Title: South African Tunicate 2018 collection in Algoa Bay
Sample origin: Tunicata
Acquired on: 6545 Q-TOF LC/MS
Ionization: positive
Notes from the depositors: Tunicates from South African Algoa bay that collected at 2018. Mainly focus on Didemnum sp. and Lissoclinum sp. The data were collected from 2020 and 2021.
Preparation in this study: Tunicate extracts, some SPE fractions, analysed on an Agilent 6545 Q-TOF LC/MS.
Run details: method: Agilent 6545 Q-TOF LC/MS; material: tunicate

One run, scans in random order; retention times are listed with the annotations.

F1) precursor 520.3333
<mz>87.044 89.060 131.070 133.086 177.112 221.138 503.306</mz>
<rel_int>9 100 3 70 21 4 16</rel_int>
<ion>"C4H7O2+" "C4H9O2+" "C6H11O3+" "C6H13O3+" "C8H17O4+" "C10H21O5+" "C22H47O12+ loss of NH3"</ion>
Identity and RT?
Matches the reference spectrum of undecaethylene glycol. Formula C22H46O12, ion [M+NH4]+, structure OCCOCCOCCOCCOCCOCCOCCOCCOCCOCCOCCO. Isomers are not excluded. Retention 153 s.

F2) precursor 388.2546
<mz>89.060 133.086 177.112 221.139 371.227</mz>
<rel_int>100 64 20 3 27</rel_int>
<ion>"C4H9O2+" "C6H13O3+" "C8H17O4+" "" "C16H35O9+ loss of NH3"</ion>
What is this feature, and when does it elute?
Octaethylene glycol, OCCOCCOCCOCCOCCOCCOCCOCCO; C16H34O9, [M+NH4]+. No standard was run. (p = 0.91). Retention 137 s.
Possible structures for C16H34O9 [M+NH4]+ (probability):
- Octaethylene glycol, OCCOCCOCCOCCOCCOCCOCCOCCO: 91%
- not listed: 9%

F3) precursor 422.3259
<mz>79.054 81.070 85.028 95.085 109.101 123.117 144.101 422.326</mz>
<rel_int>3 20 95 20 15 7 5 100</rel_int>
<ion>"" "C6H9+" "C4H5O2+" "C7H11+" "C8H13+" "C9H15+" "C7H14NO2+" "precursor"</ion>
Annotation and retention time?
Ion formula C25H44NO4+; adduct and structure open. Class: Fatty Acyls. (p = 1.00). Retention 287 s.

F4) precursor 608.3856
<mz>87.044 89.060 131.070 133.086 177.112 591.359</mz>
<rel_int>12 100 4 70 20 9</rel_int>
<ion>"C4H7O2+" "C4H9O2+" "" "C6H13O3+" "C8H17O4+" ""</ion>
What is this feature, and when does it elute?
[M+NH4]+ of C26H54O14. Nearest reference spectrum HO-PEG13-OH, OCCOCCOCCOCCOCCOCCOCCOCCOCCOCCOCCOCCOCCO; the fit is partial, so an isomer is as likely. Retention 160 s.

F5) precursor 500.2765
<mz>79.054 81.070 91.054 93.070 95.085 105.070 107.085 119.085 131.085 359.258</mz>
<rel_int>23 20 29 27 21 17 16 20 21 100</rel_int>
<ion>"C6H7+" "C6H9+" "C7H7+" "C7H9+" "C7H11+" "C8H9+" "C8H11+" "C9H11+" "C10H11+" "C23H35O3+"</ion>
Which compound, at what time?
LPE 20:5, C25H42NO7P, [M+H]+; lysophosphatidylethanolamine by its class-specific fragments. Retention 265 s.

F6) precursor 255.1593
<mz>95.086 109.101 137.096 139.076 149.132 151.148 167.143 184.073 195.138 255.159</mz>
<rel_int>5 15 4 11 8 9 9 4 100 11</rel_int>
<ion>"C7H11+" "C8H13+" "" "C8H11O2+" "C11H17+" "C11H19+" "C11H19O+ loss of C3H4O3" "" "C12H19O2+ loss of C2H4O2" "precursor"</ion>
Which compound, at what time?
C14H23O4+; most likely C14H22O4 as [M+H]+. No structure assigned. (p = 0.91). Retention 236 s.

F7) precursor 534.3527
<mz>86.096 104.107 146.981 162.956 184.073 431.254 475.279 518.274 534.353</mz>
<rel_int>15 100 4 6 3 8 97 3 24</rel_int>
<ion>"C5H12N+" "C5H14NO+" "C2H5NaO4P+" "" "" "C20H41NaO6P+" "C22H45NaO7P+ loss of C3H9N" "" "precursor"</ion>
Which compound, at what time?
C25H54NNaO7P+; most likely C25H54NO7P as [M+Na]+. No structure assigned. (p = 0.98). Retention 285 s.
Possible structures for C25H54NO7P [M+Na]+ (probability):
- 1-O-(2-methoxyhexadecyl)-glycerol-3-phosphocholine, CCCCCCCCCCCCCCC(COCC(O)COP(=O)([O-])OCC[N+](C)(C)C)OC: 30%
- CCCCCCCCCCCCCCCC(C)(O)OCC(O)COP(=O)([O-])OCC[N+](C)(C)C: 6%
- CCCCCCCCCCCCCCC(O)COCC(COP(=O)([O-])OCC[N+](C)(C)C)OC: 6%
- not listed: 58%

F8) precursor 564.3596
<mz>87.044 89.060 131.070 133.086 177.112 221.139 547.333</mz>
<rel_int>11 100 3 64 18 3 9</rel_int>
<ion>"C4H7O2+" "C4H9O2+" "C6H11O3+" "C6H13O3+" "C8H17O4+" "C10H21O5+" "C24H51O13+ loss of NH3"</ion>
Which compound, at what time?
[M+NH4]+ of dodecaethylene glycol (C24H50O13); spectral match. OCCOCCOCCOCCOCCOCCOCCOCCOCCOCCOCCOCCO. Retention 156 s.

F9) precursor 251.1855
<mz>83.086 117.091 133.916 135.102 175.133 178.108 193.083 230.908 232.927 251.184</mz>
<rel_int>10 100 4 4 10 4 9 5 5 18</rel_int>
<ion>"C6H11+" "C6H13O2+" "" "C6H15O3+" "C9H19O3+ loss of C3H8O2" "" "" "" "" "precursor"</ion>
Annotation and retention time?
C12H27O5+; most likely C12H26O5 as [M+H]+. No structure assigned. Class: Organooxygen compounds. (p = 0.96). Retention 158 s.
Possible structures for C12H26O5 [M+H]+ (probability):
- CC(O)COCC(C)OC(C)COCC(C)O: 29%
- Tetrapropylene glycol, CC(O)COC(C)COC(C)COC(C)CO: 18%
- CC(O)COC(C)COCC(C)OCC(C)O: 17%
- 1-[2-[2-(2-hydroxypropoxy)propoxy]propoxy]propan-2-ol, CC(O)COCC(C)OCC(C)OCC(C)O: 9%
- 3-[3-[3-(3-hydroxypropoxy)propoxy]propoxy]propan-1-ol, OCCCOCCCOCCCOCCCO: 9%
- not listed: 18%

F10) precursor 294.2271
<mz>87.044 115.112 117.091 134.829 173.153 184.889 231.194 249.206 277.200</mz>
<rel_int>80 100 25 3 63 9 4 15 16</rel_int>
<ion>"C4H7O2+" "C7H15O+" "C6H13O2+" "" "C10H21O2+" "" "" "C13H29O4+ loss of CH3NO" "C14H29O5+ loss of NH3"</ion>
What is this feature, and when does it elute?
C14H32NO5+; most likely C14H28O5 as [M+NH4]+. No structure assigned. (p = 0.98). Retention 273 s.
Possible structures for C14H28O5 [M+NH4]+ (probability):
- 2-[2-(2-butoxypropoxy)propoxy]propyl formate, CCCCOC(C)COC(C)COC(C)COC=O: 9%
- CCCCOCC(C)OCC(C)OCC(C)OC=O (in silico): 7%
- CCCCOCCCOCCCOCCCOC=O (in silico): 3%
- 2-[2-(2-butan-2-yloxypropoxy)propoxy]propyl formate, CCC(C)OC(C)COC(C)COC(C)COC=O: 3%
- not listed: 78%

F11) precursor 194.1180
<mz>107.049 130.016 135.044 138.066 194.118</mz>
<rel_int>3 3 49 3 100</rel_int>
<ion>"C7H7O+ loss of C4H9NO" "" "C8H7O2+ loss of C3H9N" "" "precursor"</ion>
Annotation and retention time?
Ion formula C11H16NO2+; adduct and structure open. (p = 0.99). Retention 24 s.

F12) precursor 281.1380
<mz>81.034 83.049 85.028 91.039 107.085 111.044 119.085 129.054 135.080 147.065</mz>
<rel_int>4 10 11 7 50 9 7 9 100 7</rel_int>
<ion>"C5H5O+" "C5H7O+" "C4H5O2+" "C3H7O3+" "C8H11+" "C6H7O2+" "C9H11+" "C6H9O3+" "C9H11O+" "C6H11O4+"</ion>
Annotation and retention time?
Ion formula C15H21O5+; adduct and structure open. (p = 0.99). Retention 265 s.
Possible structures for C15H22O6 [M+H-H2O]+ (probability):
- Cc1ccc(C2OC(CO)C(O)C(C(O)CO)O2)cc1C: 9%
- Cc1ccc(C2OCC(O)C(C(O)C(O)CO)O2)c(C)c1: 5%
- not listed: 86%

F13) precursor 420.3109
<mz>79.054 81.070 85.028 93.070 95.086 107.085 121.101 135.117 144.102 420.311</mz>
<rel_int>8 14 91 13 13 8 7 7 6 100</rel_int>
<ion>"C6H7+" "C6H9+" "C4H5O2+" "C7H9+" "C7H11+" "C8H11+" "C9H13+" "C10H15+" "C7H14NO2+" "precursor"</ion>
Identity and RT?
CAR 18:4, C25H41NO4, [M+H]+; acylcarnitine by its class-specific fragments. The chain is known only by its carbons and double bonds. Retention 275 s.

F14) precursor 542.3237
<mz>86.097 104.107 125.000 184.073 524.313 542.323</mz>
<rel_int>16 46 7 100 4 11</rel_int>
<ion>"C5H12N+" "C5H14NO+" "C2H6O4P+" "" "C28H47NO6P+ loss of H2O" "precursor"</ion>
Which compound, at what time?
Lipid: LPC 20:5 (C28H48NO7P, [M+H]+). Retention 273 s.

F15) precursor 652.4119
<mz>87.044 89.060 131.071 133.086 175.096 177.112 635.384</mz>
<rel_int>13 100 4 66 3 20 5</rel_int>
<ion>"C4H7O2+" "C4H9O2+" "C6H11O3+" "C6H13O3+" "C8H15O4+" "C8H17O4+" ""</ion>
Which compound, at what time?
Formula C28H58O15, ion [M+NH4]+. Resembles HO-PEG14-OH (OCCOCCOCCOCCOCCOCCOCCOCCOCCOCCOCCOCCOCCOCCO) but not peak for peak; possibly an isomer. Retention 163 s.

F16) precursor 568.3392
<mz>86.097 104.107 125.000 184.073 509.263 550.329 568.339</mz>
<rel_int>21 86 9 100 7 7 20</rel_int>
<ion>"C5H12N+" "C5H14NO+" "C2H6O4P+" "" "" "C30H49NO6P+ loss of H2O" "precursor"</ion>
Which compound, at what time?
Lipid LPC 22:6 (C30H50NO7P, [M+H]+), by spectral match. The chain is known only by its carbons and double bonds. Compound class: lysophosphatidylcholine. Retention 284 s.

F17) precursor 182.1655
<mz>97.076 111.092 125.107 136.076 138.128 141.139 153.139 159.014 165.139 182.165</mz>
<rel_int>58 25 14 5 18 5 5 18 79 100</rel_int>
<ion>"C5H9N2+ loss of C5H11N" "C6H11N2+ loss of C4H9N" "C7H13N2+ loss of C3H7N" "" "C9H16N+ loss of CH4N2" "C8H17N2+ loss of C2H3N" "C9H17N2+ loss of CH3N" "" "C10H17N2+ loss of NH3" "precursor"</ion>
What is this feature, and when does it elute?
C10H20N3+; most likely C10H19N3 as [M+H]+. No structure assigned. (p = 0.80). Retention 26 s.

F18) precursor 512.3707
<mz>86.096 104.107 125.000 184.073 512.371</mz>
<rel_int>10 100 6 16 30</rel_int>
<ion>"C5H12N+" "C5H14NO+" "C2H6O4P+" "" "precursor"</ion>
Annotation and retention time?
Ion formula C25H55NO7P+; adduct and structure open. (p = 0.99). Retention 287 s.

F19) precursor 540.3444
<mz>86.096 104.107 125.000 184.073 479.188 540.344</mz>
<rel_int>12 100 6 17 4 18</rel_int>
<ion>"C5H12N+" "C5H14NO+" "C2H6O4P+" "" "" "precursor"</ion>
Annotation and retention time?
Ion formula C29H51NO6P+; adduct and structure open. Class: Glycerophospholipids. (p = 0.96). Retention 278 s.

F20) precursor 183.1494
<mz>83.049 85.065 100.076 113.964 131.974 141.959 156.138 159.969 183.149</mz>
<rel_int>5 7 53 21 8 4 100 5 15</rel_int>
<ion>"C5H7O+" "C5H9O+ loss of C5H10N2" "C5H10NO+ loss of C5H9N" "" "" "" "C9H18NO+ loss of HCN" "" "precursor"</ion>
What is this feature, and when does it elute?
C10H19N2O+; most likely C10H18N2O as [M+H]+. No structure assigned. (p = 0.95). Retention 180 s.

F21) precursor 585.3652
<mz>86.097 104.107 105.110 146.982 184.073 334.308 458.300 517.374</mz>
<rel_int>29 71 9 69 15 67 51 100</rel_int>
<ion>"C5H12N+" "C5H14NO+" "" "" "" "" "C24H45NO5P+" ""</ion>
Identity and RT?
Ion formula C30H54N2O7P+; adduct and structure open. This ion alone may not settle the call. (p = 0.93). Retention 283 s.

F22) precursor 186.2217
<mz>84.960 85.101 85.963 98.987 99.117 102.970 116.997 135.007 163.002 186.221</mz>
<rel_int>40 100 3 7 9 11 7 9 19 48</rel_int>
<ion>"" "C6H13+" "" "" "C7H15+ loss of C5H13N" "" "" "" "" "precursor"</ion>
Annotation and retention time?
Ion formula C12H28N+; adduct and structure open. (p = 0.99). Retention 208 s.

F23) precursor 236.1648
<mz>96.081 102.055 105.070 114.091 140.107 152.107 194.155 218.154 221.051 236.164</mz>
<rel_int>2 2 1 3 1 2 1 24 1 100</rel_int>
<ion>"C6H10N+" "C4H8NO2+" "C8H9+" "C6H12NO+" "C8H14NO+ loss of C6H8O" "C9H14NO+ loss of C5H8O" "C12H20NO+ loss of C2H2O" "C14H20NO+ loss of H2O" "" "precursor"</ion>
What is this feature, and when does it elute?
C14H22NO2+; most likely C14H21NO2 as [M+H]+. No structure assigned. (p = 0.85). Retention 140 s.

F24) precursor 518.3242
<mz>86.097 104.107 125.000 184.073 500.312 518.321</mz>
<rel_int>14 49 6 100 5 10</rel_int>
<ion>"C5H12N+" "C5H14NO+" "C2H6O4P+" "" "C26H47NO6P+ loss of H2O" "precursor"</ion>
Which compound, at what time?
Level 3: LPC 18:3 | C26H48NO7P | [M+H]+. Retention 271 s.

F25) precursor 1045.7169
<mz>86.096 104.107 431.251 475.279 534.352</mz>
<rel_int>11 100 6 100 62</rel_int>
<ion>"C5H12N+" "C5H14NO+" "" "" ""</ion>
Identity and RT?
C50H108N2NaO14P2+; most likely C25H54NO7P as [2M+Na]+. No structure assigned. Class: Glycerophospholipids. This ion alone may not settle the call. (p = 0.92). Retention 289 s.

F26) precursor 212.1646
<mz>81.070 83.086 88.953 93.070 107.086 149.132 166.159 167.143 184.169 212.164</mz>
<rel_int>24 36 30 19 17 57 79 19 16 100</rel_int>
<ion>"C6H9+" "C6H11+" "" "C7H9+" "C8H11+" "C11H17+ loss of CH5NO2" "C11H20N+ loss of CH2O2" "C11H19O+ loss of CH3NO" "C11H22NO+ loss of CO" "precursor"</ion>
Which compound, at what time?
Ion formula C12H22NO2+; adduct and structure open. (p = 1.00). Retention 201 s.
Possible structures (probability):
- azacyclotridecane-2,13-dione, O=C1CCCCCCCCCCC(=O)N1 as [M+H]+: 16%
- 12-amino-12-oxododecanoic acid, NC(=O)CCCCCCCCCCC(=O)O as [M+H-H2O]+ (in silico): 9%
- not listed: 75%

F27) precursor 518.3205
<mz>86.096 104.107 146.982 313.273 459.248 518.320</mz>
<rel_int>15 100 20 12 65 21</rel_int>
<ion>"C5H12N+" "C5H14NO+" "C2H5NaO4P+" "C19H37O3+" "C21H41NaO7P+ loss of C3H9N" "precursor"</ion>
Which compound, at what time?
[M+Na]+ of LPC 16:0, C24H50NO7P; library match, given at the level the spectrum supports. Branching and the place of the chain on the backbone are not determined. Retention 292 s.

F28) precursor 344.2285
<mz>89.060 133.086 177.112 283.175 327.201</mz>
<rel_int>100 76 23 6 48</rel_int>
<ion>"C4H9O2+" "C6H13O3+" "C8H17O4+" "C12H27O7+ loss of C2H7NO" "C14H31O8+ loss of NH3"</ion>
Which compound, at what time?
heptaethylene glycol, OCCOCCOCCOCCOCCOCCOCCO; C14H30O8, [M+NH4]+. No standard was run. Class: Organooxygen compounds. (p = 0.96). Retention 128 s.
Possible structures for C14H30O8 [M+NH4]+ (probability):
- heptaethylene glycol, OCCOCCOCCOCCOCCOCCOCCO: 96%
- not listed: 4%

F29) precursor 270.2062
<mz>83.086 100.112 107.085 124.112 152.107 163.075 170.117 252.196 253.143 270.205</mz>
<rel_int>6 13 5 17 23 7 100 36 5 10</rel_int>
<ion>"C6H11+" "C6H14N+" "C8H11+" "C8H14N+" "C9H14NO+" "" "C9H16NO2+" "C15H26NO2+ loss of H2O" "" "precursor"</ion>
Identity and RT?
C15H28NO3+; most likely C15H27NO3 as [M+H]+. No structure assigned. (p = 0.97). Retention 219 s.

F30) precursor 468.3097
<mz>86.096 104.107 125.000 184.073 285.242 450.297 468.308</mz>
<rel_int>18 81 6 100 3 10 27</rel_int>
<ion>"C5H12N+" "C5H14NO+" "C2H6O4P+" "" "" "C22H45NO6P+ loss of H2O" "precursor"</ion>
Which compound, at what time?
lysophosphatidylcholine; LPC 14:0; C22H46NO7P; [M+H]+. Retention 267 s.
